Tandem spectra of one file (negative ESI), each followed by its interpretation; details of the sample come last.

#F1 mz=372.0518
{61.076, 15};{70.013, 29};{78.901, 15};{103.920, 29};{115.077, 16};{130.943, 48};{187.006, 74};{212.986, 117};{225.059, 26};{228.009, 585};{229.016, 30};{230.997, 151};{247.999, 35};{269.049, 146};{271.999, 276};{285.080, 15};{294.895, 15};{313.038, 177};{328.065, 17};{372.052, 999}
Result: Not annotated.

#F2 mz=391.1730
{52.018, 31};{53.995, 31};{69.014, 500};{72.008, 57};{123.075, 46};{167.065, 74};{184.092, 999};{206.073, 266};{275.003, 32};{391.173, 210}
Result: No confident match or formula.

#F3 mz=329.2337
{59.013, 782} (C2H3O2-);{65.969, 65};{71.013, 61} (C3H3O2-);{94.917, 61};{99.081, 63} (C6H11O-);{113.096, 74} (C7H13O-);{138.906, 112};{311.223, 91} (C18H31O4- (H2O lost));{329.234, 999} (C18H33O5- (precursor))
Result: Composition C18H33O5-; not identified further.

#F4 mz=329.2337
{57.034, 54} (C3H5O-);{59.013, 999} (C2H3O2-);{68.973, 848};{69.034, 243} (C4H5O-);{73.029, 47} (C3H5O2-);{80.082, 37};{83.050, 62} (C5H7O-);{113.025, 64} (C5H5O3-);{132.964, 38};{136.909, 44};{139.949, 37};{159.066, 63} (C7H11O4- (C11H22O lost));{163.894, 40};{169.159, 59} (C11H21O- (C7H12O4 lost));{170.945, 42};{215.165, 85} (C12H23O3- (C6H10O2 lost));{246.887, 37};{247.919, 35};{249.222, 52} (C17H29O- (CH4O4 lost));{251.202, 59} (C16H27O2- (C2H6O3 lost));{267.233, 62} (C17H31O2- (CH2O3 lost));{285.113, 62};{311.221, 190};{329.232, 563} (C18H33O5- (precursor))
Result: Composition C18H33O5-; not identified further.

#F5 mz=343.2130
{57.034, 51} (C3H5O-);{59.013, 791} (C2H3O2-);{69.948, 59};{71.050, 254} (C4H7O-);{75.008, 171} (C2H3O3-);{81.035, 127} (C5H5O-);{83.050, 999} (C5H7O-);{97.029, 39};{99.045, 40};{101.061, 87} (C5H9O2-);{109.066, 83} (C7H9O-);{111.081, 99} (C7H11O-);{113.096, 32};{115.040, 431} (C5H7O3-);{125.097, 95} (C8H13O-);{127.040, 39};{129.056, 54} (C6H9O3-);{141.055, 27};{141.885, 31};{143.108, 33};{145.050, 138} (C6H9O4- (C12H22O2 lost));{159.065, 31};{179.143, 44} (C12H19O- (C6H12O5 lost));{187.097, 76} (C9H15O4- (C9H16O2 lost));{215.166, 236} (C12H23O3- (C6H8O3 lost));{263.201, 104} (C17H27O2- (CH4O4 lost));{325.201, 35};{343.212, 616} (C18H31O6- (precursor))
Result: C18H31O6-; most likely C18H32O6 as [M-H]-. No structure assigned.

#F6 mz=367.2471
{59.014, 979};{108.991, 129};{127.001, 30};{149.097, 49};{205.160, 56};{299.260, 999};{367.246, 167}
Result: No confident match or formula.

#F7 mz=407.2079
{125.061, 150} (C7H9O2-);{189.092, 37} (C12H13O2-);{282.125, 201};{297.149, 296} (C19H21O3- (C3H10O4 lost));{313.182, 21};{315.159, 41} (C19H23O4- (C3H8O3 lost));{331.192, 999} (C20H27O4- (*C(=O)C1(O)CCC2C3CCC4=CC(=O)CCC4(C)C3C(O)CC21C));{331.229, 26}
Result: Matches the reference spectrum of Hydrocortisone. Formula C21H30O5, ion [M+HCOO]-, structure CC12CCC(=O)C=C1CCC1C2C(O)CC2(C)C1CCC2(O)C(=O)CO. Compound class: Lipids and lipid-like molecules > Steroids and steroid derivatives.

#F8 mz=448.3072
{68.955, 35};{74.025, 999} (C2H4NO2-);{386.307, 30};{448.307, 831} (C26H42NO5- (precursor))
Result: Glycoursodeoxycholic acid, CC(CCC(=O)NCC(=O)O)C1CCC2C3C(O)CC4CC(O)CCC4(C)C3CCC12C or a close isomer (C26H43NO5, [M-H]-). Class: Steroids and steroid derivatives.
Ranked candidates for C26H43NO5 [M-H]-: glycodeoxycholic acid, CC(CCC(=O)NCC(=O)O)C1CCC2C3CCC4CC(O)CCC4(C)C3CC(O)C12C (0.30); Glycoursodeoxycholic acid, CC(CCC(=O)NCC(=O)O)C1CCC2C3C(O)CC4CC(O)CCC4(C)C3CCC12C (0.14); Glycohyodeoxycholic acid, CC(CCC(=O)NCC(=O)O)C1CCC2C3CC(O)C4CC(O)CCC4(C)C3CCC12C (0.07); something else (0.49)

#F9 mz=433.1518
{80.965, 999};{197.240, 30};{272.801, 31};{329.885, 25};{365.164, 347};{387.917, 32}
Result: Not annotated.

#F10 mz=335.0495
{69.009, 110} (C2HN2O-);{70.022, 77};{96.020, 104} (C3H2N3O-);{124.015, 313} (C4H2N3O2-);{167.022, 999}
Result: Composition C10H7N8O6-; not identified further.

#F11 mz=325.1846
{183.012, 240} (C8H7O3S- (C10H22 lost));{184.019, 27} (C8H8O3S-•);{197.028, 43} (C9H9O3S- (C9H20 lost));{325.185, 999} (C18H29O3S- (precursor))
Result: C18H29O3S-; most likely C18H30O3S as [M-H]-. No structure assigned. Class: Benzene and substituted derivatives.
Ranked candidates for C18H30O3S [M-H]-: 4-dodecan-3-ylbenzenesulfonic acid, CCCCCCCCCC(CC)c1ccc(S(=O)(=O)O)cc1 (0.17); 4-dodecan-6-ylbenzenesulfonic acid, CCCCCCC(CCCCC)c1ccc(S(=O)(=O)O)cc1 (0.12); 4-dodecan-2-ylbenzenesulfonic acid, CCCCCCCCCCC(C)c1ccc(S(=O)(=O)O)cc1 (0.06); Dodecylbenzenesulfonic acid, CCCCCCCCCCCCc1ccc(S(=O)(=O)O)cc1 (0.05); something else (0.60)

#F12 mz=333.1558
{97.066, 75} (C6H9O-);{101.024, 73} (C4H5O3-);{123.082, 25};{125.097, 999} (C8H13O-);{163.061, 112} (C6H11O5- (C9H14O3 lost));{187.098, 617} (C9H15O4- (C6H10O4 lost));{333.156, 302} (C15H25O8- (precursor))
Result: Composition C15H25O8-; not identified further.

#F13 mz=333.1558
{69.954, 24};{70.049, 32};{97.065, 41} (C6H9O-);{125.097, 712} (C8H13O-);{187.098, 999} (C9H15O4- (C6H10O4 lost));{333.156, 146} (C15H25O8- (precursor))
Result: C15H25O8-; most likely C15H26O8 as [M-H]-. No structure assigned.
Ranked candidates for C15H26O8 [M-H]-: O=C(O)CCCCCCCC(=O)OCC(O)C1OCC(O)C1O (in silico) (0.18); O=C(O)CCCCCCCC(=O)OC(CO)C1OCC(O)C1O (in silico) (0.03); something else (0.79)

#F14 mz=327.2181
{57.034, 40} (C3H5O-);{59.014, 999} (C2H3O2-);{69.961, 79};{81.035, 34};{83.050, 76} (C5H7O-);{92.920, 137};{95.049, 29};{99.045, 67} (C5H7O2-);{102.948, 90};{109.066, 21};{136.910, 172};{146.939, 25};{169.160, 151} (C11H21O- (C7H10O4 lost));{180.900, 33};{209.155, 28};{221.154, 45} (C14H21O2- (C4H10O3 lost));{249.186, 350} (C16H25O2- (C2H6O3 lost));{265.217, 104} (C17H29O2- (CH2O3 lost));{267.198, 50};{309.207, 60} (C18H29O4- (H2O lost));{327.218, 403} (C18H31O5- (precursor))
Result: C18H31O5-; most likely C18H32O5 as [M-H]-. No structure assigned.

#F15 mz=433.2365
{78.959, 494} (O3P-);{96.970, 50} (H2O4P-);{152.996, 999} (C3H6O5P-);{171.007, 33};{433.237, 59} (C21H38O7P- (precursor))
Result: C21H38O7P-; most likely C21H39O7P as [M-H]-. No structure assigned. Class: Glycerophospholipids.

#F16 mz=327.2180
{59.013, 999} (C2H3O2-);{71.050, 20};{92.920, 138};{102.949, 31};{109.066, 25};{115.040, 22};{129.056, 21};{136.910, 164};{141.128, 22};{146.939, 30};{180.899, 21};{211.169, 34};{249.187, 78};{265.218, 110};{309.208, 103} (C18H29O4- (H2O lost));{327.218, 558} (C18H31O5- (precursor))
Result: C18H31O5-; most likely C18H32O5 as [M-H]-. No structure assigned.

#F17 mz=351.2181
{59.013, 158} (C2H3O2-);{85.983, 33};{96.960, 70};{105.097, 32};{106.042, 558} (C7H6O-•);{115.040, 464} (C5H7O3-);{116.114, 34};{188.967, 35};{217.159, 315} (C15H21O- (C5H10O4 lost));{271.207, 999} (C19H27O- (CH4O4 lost));{272.213, 40};{315.198, 51}
Result: C20H31O5-; most likely C20H32O5 as [M-H]-. No structure assigned. Class: Fatty Acyls.
Ranked candidates for C20H32O5 [M-H]-: CCCCCC=CCC1C(=O)CC(O)C1C=CC(O)CCCC(=O)O (0.12); CCCCCC(O)C=CC1C(O)CC(=O)C1C=CCCCCC(=O)O (0.07); CCCCCCC(O)C=CC1C(=O)CC(O)C1C=CCCCC(=O)O (0.03); something else (0.78)

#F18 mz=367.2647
{149.097, 850} (C10H13O-);{205.160, 776} (C14H21O- (C11H14O lost));{206.163, 93};{367.265, 999} (C25H35O2- (precursor))
Result: C25H35O2-; most likely C25H36O2 as [M-H]-. No structure assigned. Class: Benzene and substituted derivatives.
Ranked candidates for C25H36O2 [M-H]-: CC(C)(C)CC(C)(C)c1ccc(O)c(Cc2cc(C(C)(C)C)ccc2O)c1 (in silico) (0.18); CC(C)(C)c1cc(Cc2cccc(C(C)(C)C)c2O)c(O)c(C(C)(C)C)c1 (0.04); CC(C)(C)c1ccc(O)c(Cc2cc(C(C)(C)C)cc(C(C)(C)C)c2O)c1 (in silico) (0.03); something else (0.75)

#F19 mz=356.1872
{149.097, 567} (C10H13O-);{164.084, 16};{194.083, 719} (C10H12NO3- (C11H14O lost));{195.086, 21};{356.188, 999} (C21H26NO4- (precursor))
Result: C21H26NO4-; most likely C21H27NO4 as [M-H]-. No structure assigned. Class: Benzene and substituted derivatives.

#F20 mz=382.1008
{71.013, 71} (C3H3O2-);{115.004, 149} (C4H3O4- (*C(CC(=O)O)C(=O)O));{134.047, 999} (C5H4N5- deprotonated adenine);{162.079, 68} (C7H8N5-);{206.068, 265} (C8H8N5O2- (C6H8O6 lost));{266.091, 28};{382.101, 420} (C14H16N5O8- (precursor))
Result: Neutral formula C14H17N5O8 ([M-H]-); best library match S-N6-succinyladenosine, SMILES O=C(O)CC(Nc1ncnc2c1ncn2C1OC(CO)C(O)C1O)C(=O)O. No standard was run, so an isomer is possible.
